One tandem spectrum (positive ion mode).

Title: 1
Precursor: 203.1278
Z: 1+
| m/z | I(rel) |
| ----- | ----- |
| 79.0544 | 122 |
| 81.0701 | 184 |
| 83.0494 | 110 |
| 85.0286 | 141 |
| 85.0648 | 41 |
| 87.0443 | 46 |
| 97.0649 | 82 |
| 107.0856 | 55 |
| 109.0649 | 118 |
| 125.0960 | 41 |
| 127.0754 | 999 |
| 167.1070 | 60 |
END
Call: Ion formula C10H19O4+; adduct and structure open. Estimated probability 1.00. Retention time: 1.0 min.
Peaks: 167.1070 C10H15O2+ | 127.0754 C7H11O2+ | 125.0960 C8H13O+ | 109.0649 C7H9O+ | 107.0856 C8H11+ | 97.0649 C6H9O+ | 87.0443 C4H7O2+ | 85.0648 C5H9O+ | 85.0286 C4H5O2+ | 83.0494 C5H7O+ | 81.0701 C6H9+ | 79.0544 C6H7+

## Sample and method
Source: Marinobacter
MS platform: Q Exactive
Preparation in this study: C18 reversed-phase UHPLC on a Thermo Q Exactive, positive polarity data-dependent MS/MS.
Treatment: iron 3 mM
Study: Bacterial inhibitory zone exp 20190118
